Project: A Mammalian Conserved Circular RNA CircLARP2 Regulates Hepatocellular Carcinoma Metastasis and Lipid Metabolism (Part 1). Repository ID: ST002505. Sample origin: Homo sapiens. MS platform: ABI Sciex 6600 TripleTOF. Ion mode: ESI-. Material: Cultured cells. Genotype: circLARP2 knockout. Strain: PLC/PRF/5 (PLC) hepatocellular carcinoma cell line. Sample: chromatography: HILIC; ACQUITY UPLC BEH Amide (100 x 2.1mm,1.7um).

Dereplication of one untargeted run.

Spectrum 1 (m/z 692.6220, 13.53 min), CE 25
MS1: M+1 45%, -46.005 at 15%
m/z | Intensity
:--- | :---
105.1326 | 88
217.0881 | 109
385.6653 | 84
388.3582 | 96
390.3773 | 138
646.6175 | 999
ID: Assigned ions: 646.6175 C42H80NO3-, 217.0881 C13H13O3-. Composition C43H82NO5-; not identified further. Likely class: Sphingolipids.

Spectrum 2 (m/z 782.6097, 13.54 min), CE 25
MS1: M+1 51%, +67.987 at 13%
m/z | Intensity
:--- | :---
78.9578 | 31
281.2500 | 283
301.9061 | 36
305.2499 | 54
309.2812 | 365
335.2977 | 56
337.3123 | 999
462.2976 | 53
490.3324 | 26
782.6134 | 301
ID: Fragments: 337.3123 C22H41O2-, 309.2812 C20H37O2-, 305.2499 C20H33O2-, 281.2500 C18H33O2-. C45H85NO7P-; most likely C45H86NO7P as [M-H]-. No structure assigned. Likely class: Glycerophospholipids.

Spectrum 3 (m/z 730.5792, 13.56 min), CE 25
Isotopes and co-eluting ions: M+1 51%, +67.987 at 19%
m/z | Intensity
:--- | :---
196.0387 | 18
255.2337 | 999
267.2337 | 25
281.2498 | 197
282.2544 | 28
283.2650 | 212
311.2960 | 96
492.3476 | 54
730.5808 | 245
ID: Peaks explained: 283.2650 C18H35O2-, 255.2337 C16H31O2-. Composition C41H81NO7P-; not identified further. Likely class: Glycerophospholipids.

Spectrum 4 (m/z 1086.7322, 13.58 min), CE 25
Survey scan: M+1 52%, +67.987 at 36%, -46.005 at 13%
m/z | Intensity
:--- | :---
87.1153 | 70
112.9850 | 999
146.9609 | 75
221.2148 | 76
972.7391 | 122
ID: Composition C56H105NNaO17-; not identified further. This ion alone may not settle the call.

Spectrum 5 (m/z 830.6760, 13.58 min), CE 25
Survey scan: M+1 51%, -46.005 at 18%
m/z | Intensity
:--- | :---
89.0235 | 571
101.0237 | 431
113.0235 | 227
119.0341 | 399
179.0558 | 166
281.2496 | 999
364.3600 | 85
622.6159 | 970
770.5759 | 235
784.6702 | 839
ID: Peaks explained: 784.6702 C46H90NO8-, 622.6159 C40H80NO3-, 281.2496 C18H33O2-. Composition C47H92NO10-; not identified further. Likely class: Sphingolipids.

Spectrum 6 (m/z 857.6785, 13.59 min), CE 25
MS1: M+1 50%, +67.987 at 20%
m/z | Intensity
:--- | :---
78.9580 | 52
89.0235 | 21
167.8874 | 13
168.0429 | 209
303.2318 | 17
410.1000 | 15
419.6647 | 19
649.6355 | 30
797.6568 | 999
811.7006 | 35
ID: Fragment formulas: 797.6568 C46H90N2O6P-, 168.0429 C4H11NO4P-. Level 3: SM 42:2;O2 | C47H93N2O6P | [M+HCOO]-. Only the total of carbons and double bonds is known.

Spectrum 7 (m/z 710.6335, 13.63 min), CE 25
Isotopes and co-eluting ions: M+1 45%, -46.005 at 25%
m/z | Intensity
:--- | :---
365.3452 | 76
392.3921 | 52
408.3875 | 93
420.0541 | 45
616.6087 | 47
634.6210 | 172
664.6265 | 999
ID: Composition C43H84NO6-; not identified further. Likely class: Sphingolipids.

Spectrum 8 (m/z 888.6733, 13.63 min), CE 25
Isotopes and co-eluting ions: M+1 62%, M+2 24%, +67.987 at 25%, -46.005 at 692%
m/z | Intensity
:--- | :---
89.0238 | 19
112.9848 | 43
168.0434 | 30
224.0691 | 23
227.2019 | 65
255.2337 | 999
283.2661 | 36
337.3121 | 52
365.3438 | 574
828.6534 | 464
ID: Fragments: 365.3438 C24H45O2-, 255.2337 C16H31O2-. Head-group and chain ions give phosphatidylcholine: PC 16:0_24:1, C48H94NO8P, [M+HCOO]-.

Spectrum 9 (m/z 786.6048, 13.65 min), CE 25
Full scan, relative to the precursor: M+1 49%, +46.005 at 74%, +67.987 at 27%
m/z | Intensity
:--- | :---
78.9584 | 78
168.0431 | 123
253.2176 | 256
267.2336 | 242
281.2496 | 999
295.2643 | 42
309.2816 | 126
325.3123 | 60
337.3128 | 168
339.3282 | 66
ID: Peaks explained: 337.3128 C22H41O2-, 281.2496 C18H33O2-, 267.2336 C17H31O2-, 253.2176 C16H29O2-. Level 3: PE 39:1 | C44H86NO8P | [M-H]-.

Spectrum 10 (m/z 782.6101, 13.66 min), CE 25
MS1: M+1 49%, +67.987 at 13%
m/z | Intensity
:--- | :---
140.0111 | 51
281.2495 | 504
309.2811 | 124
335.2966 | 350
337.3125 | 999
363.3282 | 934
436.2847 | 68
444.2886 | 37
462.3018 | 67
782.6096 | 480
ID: Peaks explained: 436.2847 C21H43NO6P-, 363.3282 C24H43O2-, 337.3125 C22H41O2-, 335.2966 C22H39O2-, 309.2811 C20H37O2-, 281.2495 C18H33O2-. Composition C45H85NO7P-; not identified further. Likely class: Glycerophospholipids.

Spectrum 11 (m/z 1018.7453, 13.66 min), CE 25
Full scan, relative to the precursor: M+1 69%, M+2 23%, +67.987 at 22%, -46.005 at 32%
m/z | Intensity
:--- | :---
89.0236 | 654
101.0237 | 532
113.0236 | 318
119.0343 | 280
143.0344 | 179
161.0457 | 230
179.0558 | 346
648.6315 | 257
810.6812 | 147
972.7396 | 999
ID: Main product ions: 972.7396 C54H102NO13-, 648.6315 C42H82NO3-, 179.0558 C6H11O6-. Composition C55H104NO15-; not identified further. Likely class: Sphingolipids.

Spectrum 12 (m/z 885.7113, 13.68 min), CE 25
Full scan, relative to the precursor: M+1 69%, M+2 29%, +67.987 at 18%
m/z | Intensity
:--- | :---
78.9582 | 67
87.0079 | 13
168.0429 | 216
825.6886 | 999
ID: Fragments: 825.6886 C48H94N2O6P-, 168.0429 C4H11NO4P-. [M+HCOO]- of SM 44:2;O2, C49H97N2O6P.

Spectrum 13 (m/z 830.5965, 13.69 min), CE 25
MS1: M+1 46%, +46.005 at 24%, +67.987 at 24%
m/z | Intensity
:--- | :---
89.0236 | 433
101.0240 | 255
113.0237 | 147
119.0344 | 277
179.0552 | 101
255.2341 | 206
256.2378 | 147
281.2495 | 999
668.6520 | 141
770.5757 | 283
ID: Peaks explained: 281.2495 C18H33O2-, 119.0344 C4H7O4-. Fragments are those of a phosphatidylcholine. Mass fits PC 18:1_18:1, C44H84NO8P, as [M+HCOO]-. Double-bond positions are not determined.

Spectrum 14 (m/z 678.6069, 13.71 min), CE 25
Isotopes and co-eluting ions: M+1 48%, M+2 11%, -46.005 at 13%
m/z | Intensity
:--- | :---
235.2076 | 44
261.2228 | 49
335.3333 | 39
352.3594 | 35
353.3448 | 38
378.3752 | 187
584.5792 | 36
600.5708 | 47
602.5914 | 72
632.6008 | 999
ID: Composition C42H80NO5-; not identified further.

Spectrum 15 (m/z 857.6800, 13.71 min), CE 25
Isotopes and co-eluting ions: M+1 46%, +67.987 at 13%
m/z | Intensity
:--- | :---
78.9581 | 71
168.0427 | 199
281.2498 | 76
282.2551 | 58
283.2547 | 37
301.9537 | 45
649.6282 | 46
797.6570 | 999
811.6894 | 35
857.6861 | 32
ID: Fragments: 797.6570 C46H90N2O6P-, 649.6282 C41H81N2O3-, 281.2498 C18H33O2-, 168.0427 C4H11NO4P-. Fragments are those of a sphingomyelin. Mass fits SM 42:2;O2, C47H93N2O6P, as [M+HCOO]-. Sum composition; the individual chains are not resolved.

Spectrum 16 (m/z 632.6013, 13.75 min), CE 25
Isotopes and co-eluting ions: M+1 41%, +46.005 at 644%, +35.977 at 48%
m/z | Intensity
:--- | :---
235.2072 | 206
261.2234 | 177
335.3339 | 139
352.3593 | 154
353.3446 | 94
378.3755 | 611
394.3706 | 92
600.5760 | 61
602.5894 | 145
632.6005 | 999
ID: Fragment formulas: 602.5894 C40H76NO2-, 394.3706 C25H48NO2-, 378.3755 C25H48NO-, 352.3593 C23H46NO-, 261.2234 C18H29O-, 235.2072 C16H27O-. Composition C41H78NO3-; not identified further. Likely class: Fatty Acyls.

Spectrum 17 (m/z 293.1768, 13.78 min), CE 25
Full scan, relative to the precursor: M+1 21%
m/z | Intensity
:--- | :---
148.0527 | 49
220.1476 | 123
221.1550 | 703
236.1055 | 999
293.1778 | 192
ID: C17H25O4-; most likely C17H26O4 as [M-H]-. No structure assigned.
Ranked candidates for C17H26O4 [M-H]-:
- CC(C)(C)C1=CC(O)(CCC(=O)O)C=C(C(C)(C)C)C1=O: 0.18
- CCOC(=O)C1=CC(O)(C(C)(C)C)C(=O)C(C(C)(C)C)=C1: 0.04
- (3,5-ditert-butyl-4-hydroxyphenyl) 3-hydroxypropanoate, CC(C)(C)c1cc(OC(=O)CCO)cc(C(C)(C)C)c1O: 0.04
- something else: 0.74

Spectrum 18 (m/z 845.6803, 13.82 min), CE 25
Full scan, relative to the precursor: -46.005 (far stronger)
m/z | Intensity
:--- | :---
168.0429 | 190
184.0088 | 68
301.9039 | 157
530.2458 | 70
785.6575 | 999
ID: Fragments: 785.6575 C45H90N2O6P-, 168.0429 C4H11NO4P-. sphingomyelin; SM 41:1;O2; C46H93N2O6P; [M+HCOO]-.

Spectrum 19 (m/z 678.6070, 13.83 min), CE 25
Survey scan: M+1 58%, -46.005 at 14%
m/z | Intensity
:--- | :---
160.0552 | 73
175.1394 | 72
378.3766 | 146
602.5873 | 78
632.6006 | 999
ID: Composition C42H80NO5-; not identified further.

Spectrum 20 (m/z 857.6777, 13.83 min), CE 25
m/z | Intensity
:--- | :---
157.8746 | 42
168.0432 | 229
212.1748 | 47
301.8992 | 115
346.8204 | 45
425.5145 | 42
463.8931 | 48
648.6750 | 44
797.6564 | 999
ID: Level 3: SM 42:2;O2 | C47H93N2O6P | [M+HCOO]-. Only the total of carbons and double bonds is known.

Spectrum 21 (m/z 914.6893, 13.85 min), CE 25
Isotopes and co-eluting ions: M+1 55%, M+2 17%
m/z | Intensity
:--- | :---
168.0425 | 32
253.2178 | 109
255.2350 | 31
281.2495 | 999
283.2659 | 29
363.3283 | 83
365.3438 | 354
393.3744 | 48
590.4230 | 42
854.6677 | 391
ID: Fragment formulas: 854.6677 C49H93NO8P-, 281.2495 C18H33O2-. Head-group and chain ions give phosphatidylcholine: PC 18:1_24:1, C50H96NO8P, [M+HCOO]-. Double-bond positions are not determined.

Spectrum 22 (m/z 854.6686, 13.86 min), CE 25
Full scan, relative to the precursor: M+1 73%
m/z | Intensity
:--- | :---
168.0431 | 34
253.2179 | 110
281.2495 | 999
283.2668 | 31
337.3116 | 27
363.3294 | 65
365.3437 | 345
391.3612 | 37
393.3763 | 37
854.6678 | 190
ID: Fragment formulas: 365.3437 C24H45O2-, 281.2495 C18H33O2-. Composition C49H93NO8P-; not identified further. Likely class: Glycerophospholipids.

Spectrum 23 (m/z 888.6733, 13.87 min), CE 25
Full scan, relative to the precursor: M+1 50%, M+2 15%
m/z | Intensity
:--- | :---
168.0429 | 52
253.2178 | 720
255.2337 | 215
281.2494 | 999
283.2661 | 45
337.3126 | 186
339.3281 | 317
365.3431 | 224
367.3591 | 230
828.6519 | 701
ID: Fragments: 828.6519 C47H91NO8P-, 339.3281 C22H43O2-, 281.2494 C18H33O2-, 253.2178 C16H29O2-. PC 40:1, C48H94NO8P, [M+HCOO]-; phosphatidylcholine by its class-specific fragments. Sum composition; the individual chains are not resolved.

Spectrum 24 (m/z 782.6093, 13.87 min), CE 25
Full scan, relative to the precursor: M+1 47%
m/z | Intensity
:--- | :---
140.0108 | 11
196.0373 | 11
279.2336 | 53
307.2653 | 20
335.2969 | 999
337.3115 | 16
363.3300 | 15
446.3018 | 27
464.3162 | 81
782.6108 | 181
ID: Peaks explained: 464.3162 C23H47NO6P-, 335.2969 C22H39O2-, 279.2336 C18H31O2-. C45H85NO7P-; most likely C45H86NO7P as [M-H]-. No structure assigned. Likely class: Glycerophospholipids.

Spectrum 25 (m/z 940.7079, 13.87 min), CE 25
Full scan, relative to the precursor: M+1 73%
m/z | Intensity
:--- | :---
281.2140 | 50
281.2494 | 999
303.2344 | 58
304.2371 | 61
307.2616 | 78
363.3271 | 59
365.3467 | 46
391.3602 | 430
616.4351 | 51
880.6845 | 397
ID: Fragment formulas: 880.6845 C51H95NO8P-, 391.3602 C26H47O2-, 281.2494 C18H33O2-. phosphatidylcholine; PC 18:1_26:2; C52H98NO8P; [M+HCOO]-.

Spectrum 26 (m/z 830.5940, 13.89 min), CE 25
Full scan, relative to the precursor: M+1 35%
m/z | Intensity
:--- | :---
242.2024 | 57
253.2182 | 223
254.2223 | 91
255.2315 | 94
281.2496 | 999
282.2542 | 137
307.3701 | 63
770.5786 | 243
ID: Assigned ions: 281.2496 C18H33O2-, 253.2182 C16H29O2-. C45H85NO10P-; most likely C44H84NO8P as [M+HCOO]-. No structure assigned. Likely class: Glycerophospholipids.

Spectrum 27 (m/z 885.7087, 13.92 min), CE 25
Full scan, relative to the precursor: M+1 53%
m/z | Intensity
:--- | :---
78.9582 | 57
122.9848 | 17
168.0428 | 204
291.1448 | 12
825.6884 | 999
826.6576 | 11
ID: Fragment formulas: 825.6884 C48H94N2O6P-, 168.0428 C4H11NO4P-. Fragments are those of a sphingomyelin. Mass fits SM 44:2;O2, C49H97N2O6P, as [M+HCOO]-. Only the total of carbons and double bonds is known.

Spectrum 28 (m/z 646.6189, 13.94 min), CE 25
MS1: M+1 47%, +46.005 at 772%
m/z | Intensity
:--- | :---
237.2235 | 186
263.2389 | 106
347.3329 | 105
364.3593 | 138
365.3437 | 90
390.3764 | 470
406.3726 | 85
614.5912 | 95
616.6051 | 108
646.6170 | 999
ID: Fragments: 390.3764 C26H48NO-, 364.3593 C24H46NO-, 237.2235 C16H29O-. Composition C42H80NO3-; not identified further. Likely class: Sphingolipids.

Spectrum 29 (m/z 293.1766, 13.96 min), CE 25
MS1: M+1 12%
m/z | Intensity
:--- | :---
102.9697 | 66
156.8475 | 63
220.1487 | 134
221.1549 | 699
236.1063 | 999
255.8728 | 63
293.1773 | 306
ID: C17H25O4-; most likely C17H26O4 as [M-H]-. No structure assigned.
Ranked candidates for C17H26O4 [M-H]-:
- CC(C)(C)C1=CC(O)(CCC(=O)O)C=C(C(C)(C)C)C1=O: 0.18
- CCOC(=O)C1=CC(O)(C(C)(C)C)C(=O)C(C(C)(C)C)=C1: 0.04
- (3,5-ditert-butyl-4-hydroxyphenyl) 3-hydroxypropanoate, CC(C)(C)c1cc(OC(=O)CCO)cc(C(C)(C)C)c1O: 0.04
- something else: 0.74

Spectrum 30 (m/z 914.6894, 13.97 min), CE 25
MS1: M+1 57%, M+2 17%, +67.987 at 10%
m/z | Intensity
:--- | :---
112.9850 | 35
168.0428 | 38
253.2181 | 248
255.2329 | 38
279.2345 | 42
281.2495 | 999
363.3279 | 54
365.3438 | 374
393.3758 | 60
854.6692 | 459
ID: Main product ions: 854.6692 C49H93NO8P-, 393.3758 C26H49O2-, 365.3438 C24H45O2-, 363.3279 C24H43O2-, 281.2495 C18H33O2-, 253.2181 C16H29O2-. Lipid: PC 18:1_24:1 (C50H96NO8P, [M+HCOO]-).

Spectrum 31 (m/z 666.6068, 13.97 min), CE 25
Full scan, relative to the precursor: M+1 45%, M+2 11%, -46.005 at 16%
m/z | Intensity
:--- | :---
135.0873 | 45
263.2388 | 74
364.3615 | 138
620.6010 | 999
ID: Peaks explained: 620.6010 C40H78NO3-, 263.2388 C18H31O-. Composition C41H80NO5-; not identified further. Likely class: Sphingolipids.

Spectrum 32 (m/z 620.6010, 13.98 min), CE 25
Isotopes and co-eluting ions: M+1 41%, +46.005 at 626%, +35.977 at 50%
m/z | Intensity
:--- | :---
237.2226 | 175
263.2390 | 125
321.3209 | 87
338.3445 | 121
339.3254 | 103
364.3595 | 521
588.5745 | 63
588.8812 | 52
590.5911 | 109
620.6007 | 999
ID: Assigned ions: 590.5911 C39H76NO2-, 588.5745 C39H74NO2-, 364.3595 C24H46NO-, 338.3445 C22H44NO-, 263.2390 C18H31O-, 237.2226 C16H29O-. Composition C40H78NO3-; not identified further. Likely class: Sphingolipids.

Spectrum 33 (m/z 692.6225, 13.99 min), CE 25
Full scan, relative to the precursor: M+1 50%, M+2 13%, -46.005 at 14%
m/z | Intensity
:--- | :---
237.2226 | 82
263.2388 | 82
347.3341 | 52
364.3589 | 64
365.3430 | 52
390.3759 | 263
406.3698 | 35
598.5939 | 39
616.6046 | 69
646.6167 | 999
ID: Assigned ions: 646.6167 C42H80NO3-, 616.6046 C41H78NO2-, 390.3759 C26H48NO-, 364.3589 C24H46NO-, 263.2388 C18H31O-, 237.2226 C16H29O-. Composition C43H82NO5-; not identified further. Likely class: Sphingolipids.

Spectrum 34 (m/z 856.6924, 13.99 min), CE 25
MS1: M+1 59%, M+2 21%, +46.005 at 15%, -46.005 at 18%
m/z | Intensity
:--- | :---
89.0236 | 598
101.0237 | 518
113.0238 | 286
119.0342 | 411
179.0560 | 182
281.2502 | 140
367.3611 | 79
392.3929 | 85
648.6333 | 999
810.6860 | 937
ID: Fragments: 810.6860 C48H92NO8-, 648.6333 C42H82NO3-, 179.0560 C6H11O6-, 113.0238 C5H5O3-. Composition C49H94NO10-; not identified further.

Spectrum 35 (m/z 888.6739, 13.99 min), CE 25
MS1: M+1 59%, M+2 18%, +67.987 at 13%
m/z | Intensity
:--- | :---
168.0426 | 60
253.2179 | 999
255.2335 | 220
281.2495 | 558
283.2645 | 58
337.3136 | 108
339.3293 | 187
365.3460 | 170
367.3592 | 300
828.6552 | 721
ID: Peaks explained: 367.3592 C24H47O2-, 283.2645 C18H35O2-, 281.2495 C18H33O2-, 255.2335 C16H31O2-, 253.2179 C16H29O2-. Level 3: PC 40:1 | C48H94NO8P | [M+HCOO]-. Only the total of carbons and double bonds is known.

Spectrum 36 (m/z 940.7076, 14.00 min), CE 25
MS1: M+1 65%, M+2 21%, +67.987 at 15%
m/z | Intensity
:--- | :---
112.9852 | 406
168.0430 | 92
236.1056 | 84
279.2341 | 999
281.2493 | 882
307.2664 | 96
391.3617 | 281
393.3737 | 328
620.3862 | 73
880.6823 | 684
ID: Peaks explained: 880.6823 C51H95NO8P-, 281.2493 C18H33O2-, 279.2341 C18H31O2-. phosphatidylcholine; PC 18:2_26:1; C52H98NO8P; [M+HCOO]-. Double-bond positions are not determined.

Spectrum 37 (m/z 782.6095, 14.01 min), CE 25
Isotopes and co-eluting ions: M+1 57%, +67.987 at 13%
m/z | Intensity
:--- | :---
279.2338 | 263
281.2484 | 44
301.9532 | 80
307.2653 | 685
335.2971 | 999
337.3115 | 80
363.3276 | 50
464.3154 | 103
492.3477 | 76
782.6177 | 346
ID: Assigned ions: 335.2971 C22H39O2-, 307.2653 C20H35O2-. C45H85NO7P-; most likely C45H86NO7P as [M-H]-. No structure assigned. Likely class: Glycerophospholipids.

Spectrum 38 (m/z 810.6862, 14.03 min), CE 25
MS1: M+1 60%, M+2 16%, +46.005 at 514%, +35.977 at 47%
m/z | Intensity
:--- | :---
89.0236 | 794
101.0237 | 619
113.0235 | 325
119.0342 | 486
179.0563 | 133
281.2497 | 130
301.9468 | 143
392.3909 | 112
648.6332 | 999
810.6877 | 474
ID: Peaks explained: 648.6332 C42H82NO3-, 101.0237 C4H5O3-. [M-H]- of HexCer 42:1;O2, C48H93NO8.
